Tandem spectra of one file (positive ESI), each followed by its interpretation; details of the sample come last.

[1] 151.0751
strong (>30%): 151.075 [C9H11O2+ precursor]
medium (5-30%): 95.085 [C7H11+] 105.069 [C8H9+] 109.064 [C7H9O+] 123.044 [C7H7O2+] 123.080 [C8H11O+] 133.064 [C9H9O+] 145.064
weak (<5%): 52.975 55.914 60.955 62.080 81.069 [C6H9+] 81.920 88.973 95.049 [C6H7O+] 96.981 103.054 [C8H7+] 107.085 [C8H11+] 109.101 127.054 133.100
The ion is C9H11O2+. Confidence 1.00. Observed at 15.3 min.

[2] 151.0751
strong (>30%): 151.075 [C9H11O2+ precursor]
medium (5-30%): 95.085 [C7H11+] 105.069 [C8H9+] 109.064 [C7H9O+] 123.043 [C7H7O2+] 123.080 [C8H11O+] 133.064 [C9H9O+] 145.064
weak (<5%): 58.927 79.054 [C6H7+] 81.070 [C6H9+] 93.070 [C7H9+] 95.049 [C6H7O+] 105.863 107.085 [C8H11+] 109.101 116.047 123.117 127.054 133.101 139.053 141.054
The ion is C9H11O2+. Confidence 1.00. Observed at 15.7 min.

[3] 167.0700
strong (>30%): 167.070 [C9H11O3+ precursor]
medium (5-30%): 107.085 121.064 [C8H9O+] 121.101 125.059 [C7H9O2+] 139.075 [C8H11O2+] 149.059 [C9H9O2+] 149.095
weak (<5%): 65.936 79.054 [C6H7+] 93.070 [C7H9+] 107.049 [C7H7O+] 109.064 [C7H9O+] 111.044 [C6H7O2+] 111.080 [C7H11O+] 123.044 [C7H7O2+] 123.080 125.096 135.045 139.038 [C7H7O3+] 143.967 149.023 149.132
Level 3: related to the [M+H-H2O]+ ion of 3,4-dihydroxyphenylglycol, OCC(O)c1ccc(O)c(O)c1, with +CH2 (+14.0157 Da). Ion formula C9H11O3+. The scaffold is a hypothesis. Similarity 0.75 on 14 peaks. Observed at 15.8 min.

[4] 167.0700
strong (>30%): 167.069 [C9H11O3+ precursor]
medium (5-30%): 79.054 [C6H7+] 107.085 121.064 [C8H9O+] 121.100 123.080 [C8H11O+] 125.059 [C7H9O2+] 139.075 [C8H11O2+] 143.966 149.059 [C9H9O2+] 149.095
weak (<5%): 69.033 [C4H5O+] 75.039 84.033 93.069 [C7H9+] 111.043 [C6H7O2+] 111.080 [C7H11O+] 120.999 125.096 139.038 [C7H7O3+] 139.111 149.022 165.069
Ion C9H11O3+, likely [M+H]+ of C9H10O3; structure open. Confidence 0.78. Observed at 15.6 min.

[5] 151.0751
strong (>30%): 151.075 [C9H11O2+ precursor]
medium (5-30%): 95.085 [C7H11+] 105.069 [C8H9+] 109.064 [C7H9O+] 123.080 [C8H11O+] 133.064 [C9H9O+] 145.064
weak (<5%): 95.048 [C6H7O+] 103.053 [C8H7+] 107.085 [C8H11+] 107.121 109.100 123.043 [C7H7O2+] 127.054 141.089
The ion is C9H11O2+. Confidence 1.00. Observed at 15.4 min.

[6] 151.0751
strong (>30%): 151.075 [C9H11O2+ precursor]
medium (5-30%): 95.049 [C6H7O+] 95.085 [C7H11+] 105.069 [C8H9+] 109.064 [C7H9O+] 123.080 [C8H11O+] 133.064 [C9H9O+] 145.064
weak (<5%): 59.003 81.033 [C5H5O+] 81.070 [C6H9+] 82.908 91.054 [C7H7+] 93.069 [C7H9+] 103.054 [C8H7+] 107.085 [C8H11+] 123.044 [C7H7O2+] 127.054
The ion is C9H11O2+. Possibly formed in the source. Confidence 1.00. Observed at 15.8 min.

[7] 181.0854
strong (>30%): 181.085 [C10H13O3+ precursor]
medium (5-30%): 107.085 [C8H11+] 121.064 [C8H9O+] 121.101 135.080 [C9H11O+] 139.075 [C8H11O2+] 153.054 [C8H9O3+] 153.090 [C9H13O2+] 163.037 163.075 [C10H11O2+] 163.111
weak (<5%): 61.085 76.972 82.982 93.069 [C7H9+] 95.049 [C6H7O+] 109.064 [C7H9O+] 111.043 [C6H7O2+] 111.079 [C7H11O+] 137.096 [C9H13O+] 139.038 [C7H7O3+] 141.115 172.792
Ion C10H13O3+, likely [M+H]+ of C10H12O3; structure open. Confidence 0.83. Observed at 15.4 min.

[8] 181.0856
strong (>30%): 181.085 [C10H13O3+ precursor]
medium (5-30%): 93.070 [C7H9+] 121.064 [C8H9O+] 121.101 135.080 [C9H11O+] 139.075 [C8H11O2+] 153.055 [C8H9O3+] 153.090 [C9H13O2+] 163.074 [C10H11O2+] 163.111
weak (<5%): 56.008 66.004 107.085 [C8H11+] 109.064 [C7H9O+] 111.080 [C7H11O+] 112.840 116.893 116.964 119.914 125.059 [C7H9O2+] 135.116 139.038 [C7H7O3+] 149.180 153.981 163.039 164.162
Ion C10H13O3+, likely [M+H]+ of C10H12O3; structure open. Confidence 0.84. Observed at 15.5 min.

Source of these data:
Source given for the study: environmental samples
Acquired on: LTQ Orbitrap Elite
Material: sea spray aerosol on filter
Study: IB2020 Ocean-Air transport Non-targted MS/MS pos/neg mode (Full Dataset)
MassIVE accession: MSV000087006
